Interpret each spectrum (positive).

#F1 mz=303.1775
165.0882 → 89 (C6H9N6+)
166.0858 → 4
195.0422 → 2
195.0996 → 100 (C9H13N3O2+•)
196.1012 → 12
271.1515 → 36 (C10H19N6O3+ (CH4O lost))
272.1545 → 4
Best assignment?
Composition C11H23N6O4+; not identified further. Retention 2.8 min.

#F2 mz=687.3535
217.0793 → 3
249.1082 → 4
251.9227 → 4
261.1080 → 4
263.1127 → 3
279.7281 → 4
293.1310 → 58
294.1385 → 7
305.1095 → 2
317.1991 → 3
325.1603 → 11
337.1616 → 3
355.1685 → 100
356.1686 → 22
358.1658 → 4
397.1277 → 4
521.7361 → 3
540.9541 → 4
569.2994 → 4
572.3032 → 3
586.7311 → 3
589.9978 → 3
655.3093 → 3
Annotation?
Ion C24H48N12NaO10+, likely [2M+Na]+ of C12H24N6O5; structure open. Another ion of the same compound would help confirm this. Retention 3.0 min.

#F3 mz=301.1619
138.1333 → 2
141.1635 → 7
148.0599 → 5 (C5H10NO4+)
163.0734 → 100 (C6H7N6+)
164.0722 → 6
165.0879 → 13
165.1429 → 4
166.0566 → 3
169.1234 → 2
177.0881 → 25
195.0954 → 27
206.8172 → 4
207.0973 → 7 (C8H11N6O+ (C3H10O3 lost))
207.8566 → 3
208.0981 → 4
209.1035 → 3
225.1085 → 86 (C8H13N6O2+ (C3H8O2 lost))
226.1057 → 3
239.1217 → 23
271.1538 → 7
274.1062 → 6
278.7660 → 3
299.2009 → 3
301.1597 → 6 (precursor)
What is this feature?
Ion C11H21N6O4+, likely [M+H]+ of C11H20N6O4; structure open. Retention 3.0 min.
Candidates, with the chance of each: COCNc1nc(N(CO)COC)nc(N(CO)COC)n1 as [M+H-H2O]+ (18%); COCNc1nc(NC(C)=O)nc(N(COC)COC)n1 as [M+H]+ (7%); COCN(CO)c1nc(NCO)nc(N(COC)COC)n1 as [M+H-H2O]+ (6%); COCNc1nc(N(C)COC)nc(N(C=O)COC)n1 as [M+H]+ (4%); not listed (65%)

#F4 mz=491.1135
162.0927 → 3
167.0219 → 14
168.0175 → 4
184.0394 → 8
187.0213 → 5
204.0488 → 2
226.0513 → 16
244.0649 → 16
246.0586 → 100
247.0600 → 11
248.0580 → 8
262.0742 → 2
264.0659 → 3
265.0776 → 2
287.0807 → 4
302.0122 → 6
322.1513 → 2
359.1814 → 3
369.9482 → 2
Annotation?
Composition C20H25F2N2O6S2+; not identified further. Retention 3.6 min.

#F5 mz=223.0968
137.9618 → 12
141.9596 → 10
149.0241 → 100 (C8H5O3+ (C4H10O lost))
149.0610 → 14
150.0287 → 11
159.9720 → 19
182.9113 → 9
198.9244 → 12
198.9587 → 10
198.9876 → 8
200.0405 → 13
Best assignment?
Ion C12H15O4+, likely [M+H]+ of C12H14O4; structure open. Retention 4.2 min.
Candidates for C12H14O4 [M+H]+, with the chance of each: Monobutyl phthalate, CCCCOC(=O)c1ccccc1C(=O)O (47%); Diethyl phthalate, CCOC(=O)c1ccccc1C(=O)OCC (21%); not listed (32%)

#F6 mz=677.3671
163.0679 → 41
177.0876 → 45
207.1063 → 55
211.0151 → 17
220.9545 → 16
239.1243 → 16
283.1498 → 100
283.2004 → 17
301.1591 → 31
308.7664 → 15
353.7711 → 25
356.1463 → 25
359.1988 → 23
360.2161 → 25
381.9823 → 21
426.0504 → 17
427.1118 → 22 (C17H14FN9O4+•)
449.2307 → 18
475.2279 → 19
491.0336 → 14
492.7183 → 18
551.2794 → 27
583.0052 → 15
583.3155 → 25
613.3262 → 47 (C33H41N8O4+ (CH5FN2 lost))
613.9608 → 15
614.3029 → 15 (C32H37FN9O3+ (C2H9NO lost))
615.3348 → 73 (C32H40FN10O2+ (C2H6O2 lost))
617.3274 → 15
618.0236 → 15
627.3247 → 16 (C33H41N9O4+•)
634.1400 → 18
635.7411 → 18
645.3398 → 57 (C33H42FN10O3+ (CH4O lost))
646.3301 → 24 (C33H41FN9O4+ (CH5N lost))
659.3560 → 30 (C34H44FN10O3+ (H2O lost))
What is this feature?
Ion C34H46FN10O4+; neutral C34H45FN10O4, RDBE 17; structure open. Retention 4.5 min.

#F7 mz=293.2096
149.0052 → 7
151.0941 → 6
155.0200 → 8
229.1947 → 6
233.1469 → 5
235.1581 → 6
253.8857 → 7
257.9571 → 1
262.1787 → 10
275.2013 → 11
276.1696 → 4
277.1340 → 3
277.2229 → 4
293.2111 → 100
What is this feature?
Not annotated. Retention 5.9 min.

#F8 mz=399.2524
101.0951 → 9 (C6H13O+ from *CCOCCCC)
113.0238 → 3 (C5H5O3+)
127.0597 → 4
143.0102 → 3 (C2H8O5P+)
199.0742 → 47
200.0621 → 3
217.1370 → 3
219.1538 → 3
235.1604 → 3
235.2376 → 2
243.0973 → 3 (C8H20O6P+)
277.2394 → 2
296.2885 → 3
297.2067 → 3 (C17H29O4+)
299.1600 → 58 (C12H28O6P+ from *OP(=O)(OCCOCCCC)OCCOCCCC)
300.1453 → 4
300.1705 → 4
313.9650 → 2
329.1724 → 2
332.2262 → 2
339.2362 → 1
340.8756 → 2
343.2260 → 2
354.1421 → 3
357.1447 → 3
362.3017 → 3
369.0029 → 3
371.2477 → 2
377.0093 → 4
380.2964 → 2
383.2742 → 2
397.3322 → 5
399.2513 → 100 (precursor)
What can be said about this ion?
Best structure, with high confidence: Tri(butoxyethyl)phosphate, CCCCOCCOP(=O)(OCCOCCCC)OCCOCCCC (C18H39O7P, [M+H]+). Retention 6.1 min.
Candidates for C18H39O7P [M+H]+, with the chance of each: Tri(butoxyethyl)phosphate, CCCCOCCOP(=O)(OCCOCCCC)OCCOCCCC (90%); not listed (10%)

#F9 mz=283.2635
83.0850 → 9 (C6H11+)
85.0620 → 9
85.1021 → 16 (C6H13+)
101.0504 → 7
101.0698 → 7
107.0875 → 7
110.1057 → 7
121.0996 → 14
125.0815 → 10
125.0941 → 14
125.1409 → 9
129.0906 → 8 (C7H13O2+)
136.1195 → 14
139.1081 → 15
140.1468 → 9
149.1301 → 10
157.1228 → 20 (C9H17O2+)
160.0861 → 9
167.1404 → 14
171.1431 → 7
182.1633 → 7
185.1652 → 7
187.1307 → 7
191.1732 → 7
195.1744 → 11 (C13H23O+ (C5H12O lost))
199.2085 → 11
209.1909 → 13 (C14H25O+ (C4H10O lost))
213.1886 → 11
223.2504 → 7
227.2051 → 7
241.2116 → 7
247.2415 → 59 (C18H31+ (2 H2O lost))
248.2424 → 14
265.2518 → 100 (C18H33O+ (H2O lost))
266.2548 → 13
283.2604 → 41 (precursor)
What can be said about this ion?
Composition C18H35O2+; not identified further. Retention 7.6 min.

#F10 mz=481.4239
75.0335 → 9
85.1019 → 95 (C6H13+)
99.1169 → 100 (C7H15+)
101.0709 → 8
113.1326 → 83 (C8H17+)
123.0410 → 8
127.0204 → 3
127.1448 → 15
164.1073 → 4
169.1960 → 92 (C12H25+)
170.2023 → 17
184.0719 → 5
196.2172 → 7
219.2057 → 5
224.0413 → 7
241.2161 → 63 (C15H29O2+)
242.2171 → 32
254.8950 → 3
259.0475 → 6
271.2458 → 8
281.0501 → 8
282.2355 → 16
282.8085 → 7
293.2805 → 7
297.1588 → 3
307.2044 → 8
322.2050 → 7
325.3121 → 7 (C21H41O2+)
326.9590 → 7
336.2056 → 5
348.2630 → 5
389.2310 → 5
395.2111 → 5
464.2987 → 5
479.2637 → 34
479.3292 → 20
Annotation?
Composition C30H57O4+; not identified further. Retention 7.8 min.

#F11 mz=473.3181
109.1016 → 4
113.0976 → 3
121.0162 → 4
151.1475 → 3
170.0790 → 2
215.0130 → 4
249.0664 → 37 (C13H14O3P+)
250.0661 → 4
250.1884 → 2
251.0529 → 3
251.0737 → 4
275.1497 → 3
303.2329 → 3
304.1003 → 5
305.1288 → 46 (C17H22O3P+)
306.1321 → 15
355.2802 → 3
361.1922 → 100 (C21H30O3P+)
362.1926 → 19
363.2003 → 4
394.2585 → 4
404.2000 → 3
414.4224 → 5
415.3033 → 3
416.8550 → 3
417.2539 → 40 (C25H38O3P+ (C4H8 lost))
417.3089 → 3
418.2578 → 15
419.2557 → 5
434.3057 → 3
437.3410 → 2
470.3268 → 2
471.3611 → 7
473.3167 → 89 (precursor)
Annotation?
Ion C29H46O3P+, likely [M+H]+ of C29H45O3P; structure open. Retention 8.3 min.
Candidates for C29H45O3P [M+H]+, with the chance of each: CC(C)(C)c1ccc(OP(C)(=O)Oc2ccc(C(C)(C)C)cc2C(C)(C)C)c(C(C)(C)C)c1 (25%); bis(2,4-ditert-butylphenyl) methyl phosphite, COP(Oc1ccc(C(C)(C)C)cc1C(C)(C)C)Oc1ccc(C(C)(C)C)cc1C(C)(C)C (14%); Cc1cc(C(C)(C)C)c(OP(O)Oc2ccc(C(C)(C)C)cc2C(C)(C)C)c(C(C)(C)C)c1 (11%); not listed (50%)

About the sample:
Sample origin: Homo sapiens
Mass spectrometer: maXis
Preparation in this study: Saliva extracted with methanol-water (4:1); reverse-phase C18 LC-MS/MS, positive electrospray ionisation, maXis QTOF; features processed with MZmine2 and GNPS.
Run details: extract: methanol-water (4:1); method: C18 reverse phase, ESI positive, maXis; dentition stage: Mixed; material: saliva; clinical group: healthy, caries free
Project: Children Saliva
Tags: Saliva Childhood Caries Health
